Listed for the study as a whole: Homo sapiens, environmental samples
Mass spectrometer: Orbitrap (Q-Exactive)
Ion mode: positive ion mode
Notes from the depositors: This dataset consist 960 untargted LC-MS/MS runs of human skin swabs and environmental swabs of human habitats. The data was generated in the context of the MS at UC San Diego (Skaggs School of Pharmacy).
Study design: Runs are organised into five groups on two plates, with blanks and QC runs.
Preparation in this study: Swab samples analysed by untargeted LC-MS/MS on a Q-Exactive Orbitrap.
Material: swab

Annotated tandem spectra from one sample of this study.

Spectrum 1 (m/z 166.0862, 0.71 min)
79.0549 (2)
84.9603 (9)
93.0704 (4)
95.0495 (2)
103.0546 (4) (C8H7+)
107.0495 (21) (C7H7O+)
107.0859 (4)
109.0650 (3)
120.0810 (100) (C8H10N+)
121.0653 (3)
121.0844 (11)
123.0807 (2)
125.0598 (2)
131.0491 (3)
140.0705 (2)
149.0234 (2)
149.0599 (5) (C9H9O2+)
166.0860 (5) (C9H12NO2+ precursor)
Call: Composition C9H12NO2+; not identified further.

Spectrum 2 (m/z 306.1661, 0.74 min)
84.0449 (16) (C4H6NO+)
86.0970 (63) (C5H12N+)
101.0724 (7)
102.0554 (44) (C4H8NO2+)
129.0659 (41) (C5H9N2O2+)
132.1019 (62) (C6H14NO2+)
147.0764 (100) (C5H11N2O3+)
157.0627 (7)
173.1286 (17) (C8H17N2O2+)
175.0714 (94) (C6H11N2O4+)
176.0745 (8)
183.1132 (11) (C9H15N2O2+)
201.1234 (9) (C9H17N2O3+)
219.1339 (46) (C9H19N2O4+)
220.1404 (7)
229.1178 (8) (C10H17N2O4+)
288.1550 (15) (C12H22N3O5+)
306.1635 (9) (C12H24N3O6+ precursor)
Call: Ion C12H24N3O6+, likely [M+H]+ of C12H23N3O6; structure open. Class: Polypeptides.
Chance of each structure for C12H23N3O6 [M+H]+: Ser-Ser-Leu, CC(C)CC(NC(=O)C(CO)NC(=O)C(N)CO)C(=O)O: 0.49; Ser-Ser-Ile, CCC(C)C(NC(=O)C(CO)NC(=O)C(N)CO)C(=O)O: 0.10; something else: 0.41

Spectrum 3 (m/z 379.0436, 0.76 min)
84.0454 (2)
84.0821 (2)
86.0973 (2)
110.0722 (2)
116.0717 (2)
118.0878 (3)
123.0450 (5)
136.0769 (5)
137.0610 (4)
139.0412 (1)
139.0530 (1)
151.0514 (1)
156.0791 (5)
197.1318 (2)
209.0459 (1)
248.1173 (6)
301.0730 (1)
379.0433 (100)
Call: No confident match or formula.
